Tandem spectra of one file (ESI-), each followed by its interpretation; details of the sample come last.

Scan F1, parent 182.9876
ion at 68.9944, 565 "CF3-" | ion at 112.9838, 999 "C2F3O2- loss of CHF3" | ion at 123.0077, 52 | ion at 153.0058, 69
Result: Ion formula C3HF6O2-; adduct and structure open. Likely class: Organooxygen compounds.

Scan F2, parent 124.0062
ion at 79.9561, 479 | ion at 94.9798, 16 "CH3O3S- loss of CH3N" | ion at 106.9796, 15 "C2H3O3S- loss of NH3" | ion at 124.0061, 999 "precursor"
Result: C2H7NO3S, seen as [M-H]-. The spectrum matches Taurine, NCCS(=O)(=O)O (MSI level 2). A positional isomer or stereoisomer could give the same spectrum. Belongs to Organic sulfonic acids and derivatives.

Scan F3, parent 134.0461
ion at 65.0135, 67 "C3HN2- loss of C2H3N3" | ion at 65.9975, 17 | ion at 66.0084, 11 | ion at 81.0446, 10 | ion at 82.0398, 10 | ion at 91.0297, 25 | ion at 92.0239, 202 "C4H2N3- loss of CH2N2" | ion at 99.9248, 12 | ion at 106.0393, 28 | ion at 107.0238, 23 | ion at 107.0356, 175 "C4H3N4- loss of HCN" | ion at 134.0457, 999 "precursor"
Result: [M-H]- of Adenine (C5H5N5); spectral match. Nc1ncnc2nc[nH]c12 No standard was run, so an isomer is possible. Compound class: Imidazopyrimidines.

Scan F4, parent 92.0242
ion at 50.0024, 131 "C3N- loss of CH2N2" | ion at 59.0127, 258 | ion at 59.9663, 66 | ion at 65.0134, 999 "C3HN2- loss of HCN" | ion at 65.9975, 168 | ion at 74.9893, 683 | ion at 75.9608, 34 | ion at 75.9892, 93 | ion at 92.0238, 816 "precursor"
Result: C4H2N3-; most likely C4H3N3 as [M-H]-. No structure assigned.
Structure candidates for C4H3N3 [M-H]-, most likely first: 2-(aminomethylidene)propanedinitrile, N#CC(C#N)=CN (0.17); 1H-pyrazole-4-carbonitrile, N#Cc1cn[nH]c1 (0.11); 2-cyanoethenylcyanamide, N#CC=CNC#N (0.03); not listed (0.69)

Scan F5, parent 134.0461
ion at 54.9900, 5 | ion at 64.0793, 5 | ion at 65.0133, 33 "C3HN2- loss of C2H3N3" | ion at 65.9975, 8 | ion at 66.0090, 5 | ion at 79.8701, 5 | ion at 91.0293, 11 | ion at 92.0238, 160 "C4H2N3- loss of CH2N2" | ion at 99.9247, 26 | ion at 106.0392, 10 | ion at 107.0355, 160 "C4H3N4- loss of HCN" | ion at 108.0387, 6 | ion at 134.0457, 999 "precursor"
Result: Neutral formula C5H5N5 ([M-H]-); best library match Adenine, SMILES Nc1ncnc2nc[nH]c12. (Imidazopyrimidines).

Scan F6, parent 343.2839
ion at 59.0128, 75 "C2H3O2-" | ion at 75.0075, 49 "C2H3O3-" | ion at 81.0337, 53 "C5H5O-" | ion at 83.0494, 308 "C5H7O-" | ion at 111.0804, 40 "C7H11O-" | ion at 145.0496, 43 "C6H9O4-" | ion at 215.1627, 102 "C12H23O3-" | ion at 255.2322, 32 | ion at 283.2626, 999 "C18H35O2- loss of C2H4O2" | ion at 284.2697, 100
Result: Ion formula C20H39O4-; adduct and structure open. Likely class: Fatty Acyls.
Structure candidates for C18H36O2 [M+CH3COO]-, most likely first: stearic acid, CCCCCCCCCCCCCCCCCC(=O)O (0.13); not listed (0.87)

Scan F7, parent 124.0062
ion at 79.9560, 467 | ion at 82.0287, 31 | ion at 82.0400, 60 | ion at 94.9798, 20 "CH3O3S- loss of CH3N" | ion at 106.9797, 18 "C2H3O3S- loss of NH3" | ion at 124.0061, 999 "precursor"
Result: C2H7NO3S, seen as [M-H]-. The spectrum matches Taurine, NCCS(=O)(=O)O (MSI level 2). Stereochemistry is not determined. Belongs to Organic acids and derivatives > Organic sulfonic acids and derivatives.

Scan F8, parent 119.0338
ion at 59.0127, 999 "C2H3O2- loss of C2H4O2" | ion at 74.0235, 103 | ion at 79.9560, 66 | ion at 80.8695, 55 | ion at 101.9219, 68
Result: Ion formula C4H7O4-; adduct and structure open.

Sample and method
Species named by the depositors: Rattus norvegicus
Instrument: Thermo Q Exactive HF-X Orbitrap
Method: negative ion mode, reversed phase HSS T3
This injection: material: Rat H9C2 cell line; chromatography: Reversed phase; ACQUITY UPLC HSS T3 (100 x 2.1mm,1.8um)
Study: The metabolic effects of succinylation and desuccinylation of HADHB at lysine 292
